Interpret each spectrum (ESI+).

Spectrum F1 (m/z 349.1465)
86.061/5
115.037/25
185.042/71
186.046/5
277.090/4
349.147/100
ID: No confident match or formula. RT = 1.9 min

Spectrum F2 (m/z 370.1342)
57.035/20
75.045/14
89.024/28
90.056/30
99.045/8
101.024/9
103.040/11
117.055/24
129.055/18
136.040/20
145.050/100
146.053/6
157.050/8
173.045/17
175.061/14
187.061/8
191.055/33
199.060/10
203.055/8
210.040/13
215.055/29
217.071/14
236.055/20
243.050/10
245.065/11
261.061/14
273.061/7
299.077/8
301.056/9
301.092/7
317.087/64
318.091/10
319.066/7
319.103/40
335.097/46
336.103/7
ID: Composition C13H24NO11+; not identified further. Confidence 0.99. RT = 1.7 min.
Assigned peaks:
- 57.035 = C3H5O+
- 75.045 = C3H7O2+
- 89.024 = C3H5O3+
- 99.045 = C5H7O2+
- 101.024 = C4H5O3+
- 103.040 = C4H7O3+
- 117.055 = C5H9O3+
- 129.055 = C6H9O3+
- 145.050 = C6H9O4+
- 157.050 = C7H9O4+
- 173.045 = C7H9O5+
- 175.061 = C7H11O5+
- 187.061 = C8H11O5+
- 191.055 = C7H11O6+
- 199.060 = C9H11O5+
- 203.055 = C8H11O6+
- 217.071 = C9H13O6+
- 236.055 = C11H10NO5+
- 243.050 = C10H11O7+
- 245.065 = C10H13O7+
- 261.061 = C10H13O8+
- 273.061 = C11H13O8+
- 299.077 = C13H15O8+
- 317.087 = C13H17O9+
- 335.097 = C13H19O10+

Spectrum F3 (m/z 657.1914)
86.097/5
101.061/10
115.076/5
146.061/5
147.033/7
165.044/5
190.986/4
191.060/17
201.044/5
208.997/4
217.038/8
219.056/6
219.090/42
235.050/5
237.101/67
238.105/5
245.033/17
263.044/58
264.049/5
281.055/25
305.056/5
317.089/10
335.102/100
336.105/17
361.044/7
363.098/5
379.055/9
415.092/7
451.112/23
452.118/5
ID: Unknown. RT = 2.0 min

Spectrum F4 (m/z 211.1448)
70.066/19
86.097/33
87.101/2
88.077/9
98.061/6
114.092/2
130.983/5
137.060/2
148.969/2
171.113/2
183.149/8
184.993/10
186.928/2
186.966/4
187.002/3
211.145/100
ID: Ion C11H19N2O2+, likely [M+H]+ of C11H18N2O2; structure open. Likely class: Carboxylic acids and derivatives. Confidence 0.97. RT = 0.7 min.
Structure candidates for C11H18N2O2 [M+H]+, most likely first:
- 15% Cyclo(proline-leucine), CC(C)CC1NC(=O)C2CCCN2C1=O
- 85% something else
Assigned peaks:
- 70.066 = C4H8N+
- 86.097 = C5H12N+
- 88.077 = C4H10NO+
- 98.061 = C5H8NO+
- 114.092 = C6H12NO+
- 137.060 = C8H9O2+
- 171.113 = C8H15N2O2+
- 183.149 = C10H19N2O+
- 211.145 = precursor

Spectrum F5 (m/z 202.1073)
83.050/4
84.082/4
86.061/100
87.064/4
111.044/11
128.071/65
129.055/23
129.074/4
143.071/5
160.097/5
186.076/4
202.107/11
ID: Composition C9H16NO4+; not identified further. Likely class: Carboxylic acids and derivatives. Confidence 0.99. RT = 1.7 min.
Assigned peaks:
- 83.050 = C5H7O+
- 84.082 = C5H10N+
- 86.061 = C4H8NO+
- 111.044 = C6H7O2+
- 128.071 = C6H10NO2+
- 129.055 = C6H9O3+
- 160.097 = C7H14NO3+
- 186.076 = C8H12NO4+
- 202.107 = precursor

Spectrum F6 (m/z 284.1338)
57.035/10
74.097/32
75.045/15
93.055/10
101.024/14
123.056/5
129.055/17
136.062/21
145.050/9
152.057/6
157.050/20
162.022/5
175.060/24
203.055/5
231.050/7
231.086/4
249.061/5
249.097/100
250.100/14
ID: Composition C10H22NO8+; not identified further. Confidence 0.98. RT = 1.5 min.
Assigned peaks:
- 57.035 = C3H5O+
- 75.045 = C3H7O2+
- 93.055 = C3H9O3+
- 101.024 = C4H5O3+
- 129.055 = C6H9O3+
- 145.050 = C6H9O4+
- 152.057 = C4H10NO5+
- 157.050 = C7H9O4+
- 175.060 = C7H11O5+
- 203.055 = C8H11O6+
- 231.086 = C10H15O6+
- 249.097 = C10H17O7+

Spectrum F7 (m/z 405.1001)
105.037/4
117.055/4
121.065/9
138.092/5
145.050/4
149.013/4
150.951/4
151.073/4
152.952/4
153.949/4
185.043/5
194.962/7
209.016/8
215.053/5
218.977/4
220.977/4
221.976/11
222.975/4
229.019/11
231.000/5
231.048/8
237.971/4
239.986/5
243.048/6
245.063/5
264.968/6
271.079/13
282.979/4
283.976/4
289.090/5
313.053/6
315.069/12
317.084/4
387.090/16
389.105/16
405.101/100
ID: Ion C14H22NaO12+, likely [M+Na]+ of C14H22O12; structure open. This ion alone may not settle the call. Confidence 0.91. RT = 1.6 min.
Assigned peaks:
- 117.055 = C5H9O3+
- 121.065 = C8H9O+
- 145.050 = C6H9O4+
- 151.073 = C7H12NaO2+
- 185.043 = C6H10NaO5+
- 215.053 = C7H12NaO6+
- 220.977 = C2H5O12+
- 229.019 = C5H9O10+
- 231.000 = C4H7O11+
- 231.048 = C7H12NaO7+
- 243.048 = C8H12NaO7+
- 245.063 = C8H14NaO7+
- 271.079 = C10H16NaO7+
- 289.090 = C10H18NaO8+
- 313.053 = C11H14NaO9+
- 315.069 = C11H16NaO9+
- 317.084 = C11H18NaO9+
- 387.090 = C14H20NaO11+
- 405.101 = precursor

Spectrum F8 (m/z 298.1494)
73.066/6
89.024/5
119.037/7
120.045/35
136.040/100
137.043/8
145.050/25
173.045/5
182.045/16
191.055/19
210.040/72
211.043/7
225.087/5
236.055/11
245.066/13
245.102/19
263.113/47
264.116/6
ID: Composition C11H24NO8+; not identified further. Confidence 0.98. RT = 1.9 min.
Assigned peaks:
- 73.066 = C4H9O+
- 89.024 = C3H5O3+
- 145.050 = C6H9O4+
- 182.045 = C8H8NO4+
- 245.102 = C11H17O6+
- 263.113 = C11H19O7+

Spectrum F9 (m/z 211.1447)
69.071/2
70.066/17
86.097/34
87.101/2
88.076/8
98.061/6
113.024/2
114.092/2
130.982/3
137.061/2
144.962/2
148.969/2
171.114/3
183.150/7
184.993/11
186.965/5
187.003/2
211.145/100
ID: Ion C11H19N2O2+, likely [M+H]+ of C11H18N2O2; structure open. Likely class: Carboxylic acids and derivatives. Confidence 0.97. RT = 1.1 min.
Structure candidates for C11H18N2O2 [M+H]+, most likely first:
- 15% Cyclo(proline-leucine), CC(C)CC1NC(=O)C2CCCN2C1=O
- 85% something else
Assigned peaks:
- 69.071 = C5H9+
- 70.066 = C4H8N+
- 86.097 = C5H12N+
- 88.076 = C4H10NO+
- 98.061 = C5H8NO+
- 114.092 = C6H12NO+
- 137.061 = C8H9O2+
- 171.114 = C8H15N2O2+
- 183.150 = C10H19N2O+
- 211.145 = precursor

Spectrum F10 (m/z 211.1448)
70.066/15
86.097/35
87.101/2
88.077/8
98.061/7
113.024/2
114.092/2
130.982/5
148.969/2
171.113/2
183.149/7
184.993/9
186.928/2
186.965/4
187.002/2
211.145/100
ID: Ion C11H19N2O2+, likely [M+H]+ of C11H18N2O2; structure open. Likely class: Carboxylic acids and derivatives. Confidence 0.97. RT = 1.3 min.
Structure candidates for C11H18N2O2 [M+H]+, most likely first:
- 15% Cyclo(proline-leucine), CC(C)CC1NC(=O)C2CCCN2C1=O
- 85% something else
Assigned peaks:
- 70.066 = C4H8N+
- 86.097 = C5H12N+
- 88.077 = C4H10NO+
- 98.061 = C5H8NO+
- 114.092 = C6H12NO+
- 171.113 = C8H15N2O2+
- 183.149 = C10H19N2O+
- 211.145 = precursor

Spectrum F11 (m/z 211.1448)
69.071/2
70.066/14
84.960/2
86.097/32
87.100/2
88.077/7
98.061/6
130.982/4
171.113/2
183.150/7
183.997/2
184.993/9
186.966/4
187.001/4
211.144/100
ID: Ion C11H19N2O2+, likely [M+H]+ of C11H18N2O2; structure open. Confidence 0.97. RT = 0.9 min.
Structure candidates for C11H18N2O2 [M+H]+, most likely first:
- 15% Cyclo(proline-leucine), CC(C)CC1NC(=O)C2CCCN2C1=O
- 85% something else
Assigned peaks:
- 69.071 = C5H9+
- 70.066 = C4H8N+
- 86.097 = C5H12N+
- 88.077 = C4H10NO+
- 98.061 = C5H8NO+
- 171.113 = C8H15N2O2+
- 183.150 = C10H19N2O+
- 211.144 = precursor

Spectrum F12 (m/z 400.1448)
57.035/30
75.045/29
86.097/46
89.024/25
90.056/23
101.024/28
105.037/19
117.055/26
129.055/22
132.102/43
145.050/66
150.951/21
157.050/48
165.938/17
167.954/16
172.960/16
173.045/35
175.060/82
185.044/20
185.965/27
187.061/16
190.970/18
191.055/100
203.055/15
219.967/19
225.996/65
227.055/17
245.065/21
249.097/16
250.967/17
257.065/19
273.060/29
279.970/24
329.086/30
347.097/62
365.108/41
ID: Composition C14H26NO12+; not identified further. Confidence 0.98. RT = 1.6 min.
Assigned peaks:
- 57.035 = C3H5O+
- 75.045 = C3H7O2+
- 89.024 = C3H5O3+
- 101.024 = C4H5O3+
- 117.055 = C5H9O3+
- 129.055 = C6H9O3+
- 145.050 = C6H9O4+
- 157.050 = C7H9O4+
- 173.045 = C7H9O5+
- 175.060 = C7H11O5+
- 185.044 = C8H9O5+
- 187.061 = C8H11O5+
- 190.970 = C4HNO8+•
- 191.055 = C7H11O6+
- 203.055 = C8H11O6+
- 249.097 = C10H17O7+
- 257.065 = C11H13O7+
- 273.060 = C11H13O8+
- 347.097 = C14H19O10+
- 365.108 = C14H21O11+

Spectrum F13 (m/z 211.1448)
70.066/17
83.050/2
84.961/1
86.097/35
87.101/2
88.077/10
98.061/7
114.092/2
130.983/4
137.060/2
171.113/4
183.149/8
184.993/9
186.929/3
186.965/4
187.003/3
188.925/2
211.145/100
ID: Ion C11H19N2O2+, likely [M+H]+ of C11H18N2O2; structure open. Likely class: Carboxylic acids and derivatives. Confidence 0.97. RT = 0.2 min.
Structure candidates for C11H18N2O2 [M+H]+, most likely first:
- 15% Cyclo(proline-leucine), CC(C)CC1NC(=O)C2CCCN2C1=O
- 85% something else
Assigned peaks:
- 70.066 = C4H8N+
- 83.050 = C5H7O+
- 86.097 = C5H12N+
- 88.077 = C4H10NO+
- 98.061 = C5H8NO+
- 114.092 = C6H12NO+
- 137.060 = C8H9O2+
- 171.113 = C8H15N2O2+
- 183.149 = C10H19N2O+
- 211.145 = precursor

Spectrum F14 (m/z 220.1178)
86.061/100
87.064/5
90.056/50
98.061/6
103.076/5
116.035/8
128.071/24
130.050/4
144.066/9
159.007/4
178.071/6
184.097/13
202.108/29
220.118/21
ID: Ion C9H18NO5+, likely [M+H]+ of C9H17NO5; structure open. Likely class: Carboxylic acids and derivatives. Confidence 0.96. RT = 1.7 min.
Assigned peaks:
- 86.061 = C4H8NO+
- 90.056 = C3H8NO2+
- 98.061 = C5H8NO+
- 103.076 = C5H11O2+
- 116.035 = C4H6NO3+
- 128.071 = C6H10NO2+
- 130.050 = C5H8NO3+
- 144.066 = C6H10NO3+
- 178.071 = C6H12NO5+
- 184.097 = C9H14NO3+
- 202.108 = C9H16NO4+
- 220.118 = precursor

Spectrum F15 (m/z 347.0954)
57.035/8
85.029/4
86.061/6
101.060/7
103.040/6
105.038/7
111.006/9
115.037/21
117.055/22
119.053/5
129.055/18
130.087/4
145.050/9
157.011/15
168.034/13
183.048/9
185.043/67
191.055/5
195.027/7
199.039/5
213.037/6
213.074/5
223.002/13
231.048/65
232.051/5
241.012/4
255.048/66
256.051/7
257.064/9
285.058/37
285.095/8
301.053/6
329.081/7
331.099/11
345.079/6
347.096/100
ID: Composition C12H20NaO10+; not identified further. Confidence 0.92. RT = 1.7 min.
Assigned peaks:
- 57.035 = C3H5O+
- 85.029 = C4H5O2+
- 101.060 = C5H9O2+
- 103.040 = C4H7O3+
- 111.006 = C3H4NaO3+
- 115.037 = C3H8NaO3+
- 117.055 = C5H9O3+
- 129.055 = C6H9O3+
- 145.050 = C6H9O4+
- 157.011 = C4H6NaO5+
- 185.043 = C6H10NaO5+
- 191.055 = C7H11O6+
- 195.027 = C7H8NaO5+
- 213.037 = C7H10NaO6+
- 213.074 = C8H14NaO5+
- 231.048 = C7H12NaO7+
- 255.048 = C9H12NaO7+
- 257.064 = C9H14NaO7+
- 285.058 = C10H14NaO8+
- 285.095 = C11H18NaO7+
- 301.053 = C10H14NaO9+
- 347.096 = precursor

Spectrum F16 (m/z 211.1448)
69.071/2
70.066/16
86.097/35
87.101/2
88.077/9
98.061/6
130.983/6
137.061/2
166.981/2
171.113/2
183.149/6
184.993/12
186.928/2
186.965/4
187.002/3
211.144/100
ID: Ion C11H19N2O2+, likely [M+H]+ of C11H18N2O2; structure open. Likely class: Carboxylic acids and derivatives. Confidence 0.96. RT = 0.4 min.
Structure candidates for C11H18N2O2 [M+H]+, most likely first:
- 15% Cyclo(proline-leucine), CC(C)CC1NC(=O)C2CCCN2C1=O
- 85% something else
Assigned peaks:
- 69.071 = C5H9+
- 70.066 = C4H8N+
- 86.097 = C5H12N+
- 88.077 = C4H10NO+
- 98.061 = C5H8NO+
- 137.061 = C8H9O2+
- 171.113 = C8H15N2O2+
- 183.149 = C10H19N2O+
- 211.144 = precursor

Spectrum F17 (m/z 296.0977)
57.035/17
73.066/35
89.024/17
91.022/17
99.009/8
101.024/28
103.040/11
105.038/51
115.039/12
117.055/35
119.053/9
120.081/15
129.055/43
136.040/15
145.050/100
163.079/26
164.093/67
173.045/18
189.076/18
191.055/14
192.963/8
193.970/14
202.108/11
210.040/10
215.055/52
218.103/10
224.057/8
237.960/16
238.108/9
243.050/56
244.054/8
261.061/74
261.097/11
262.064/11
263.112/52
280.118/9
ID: Composition C10H18NO9+; not identified further. Confidence 0.95. RT = 1.7 min.
Assigned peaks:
- 57.035 = C3H5O+
- 73.066 = C4H9O+
- 89.024 = C3H5O3+
- 99.009 = C4H3O3+
- 101.024 = C4H5O3+
- 103.040 = C4H7O3+
- 115.039 = C5H7O3+
- 117.055 = C5H9O3+
- 129.055 = C6H9O3+
- 145.050 = C6H9O4+
- 164.093 = C6H14NO4+
- 173.045 = C7H9O5+
- 189.076 = C8H13O5+
- 191.055 = C7H11O6+
- 193.970 = C4H2O9+•
- 210.040 = C9H8NO5+
- 215.055 = C9H11O6+
- 218.103 = C9H16NO5+
- 224.057 = C10H10NO5+
- 243.050 = C10H11O7+
- 261.061 = C10H13O8+

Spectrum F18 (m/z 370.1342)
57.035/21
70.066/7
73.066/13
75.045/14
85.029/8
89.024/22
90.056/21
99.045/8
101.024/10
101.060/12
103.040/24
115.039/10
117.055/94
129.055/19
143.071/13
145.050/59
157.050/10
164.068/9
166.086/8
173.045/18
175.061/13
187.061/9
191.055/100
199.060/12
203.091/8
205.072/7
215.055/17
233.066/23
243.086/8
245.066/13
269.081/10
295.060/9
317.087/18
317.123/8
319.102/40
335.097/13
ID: Composition C13H24NO11+; not identified further. Confidence 0.99. RT = 1.9 min.
Assigned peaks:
- 57.035 = C3H5O+
- 73.066 = C4H9O+
- 75.045 = C3H7O2+
- 85.029 = C4H5O2+
- 89.024 = C3H5O3+
- 99.045 = C5H7O2+
- 101.024 = C4H5O3+
- 101.060 = C5H9O2+
- 103.040 = C4H7O3+
- 115.039 = C5H7O3+
- 117.055 = C5H9O3+
- 129.055 = C6H9O3+
- 145.050 = C6H9O4+
- 157.050 = C7H9O4+
- 166.086 = C9H12NO2+
- 173.045 = C7H9O5+
- 175.061 = C7H11O5+
- 187.061 = C8H11O5+
- 191.055 = C7H11O6+
- 199.060 = C9H11O5+
- 203.091 = C9H15O5+
- 205.072 = C8H13O6+
- 233.066 = C9H13O7+
- 245.066 = C10H13O7+
- 317.087 = C13H17O9+
- 335.097 = C13H19O10+

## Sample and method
Species: Fusarium fujikuroi
MS platform: Q Exactive
Study design: Fusarium fujikuroi was grown in high- or low-nitrogen ICI medium, with or without conditioned medium from Ralstonia solanacearum GMI1000 or its ralsolamycin-deficient ΔrmyA mutant. The study asks how the bacterial lipopeptide ralsolamycin changes fungal secondary metabolite production.
Sample metadata: medium: high-nitrogen ICI medium (60 mM NH4NO3); material: culture extract; treatment: conditioned medium of R. solanacearum ΔrmyA mutant (no ralsolamycin)
Data set: Fusarium
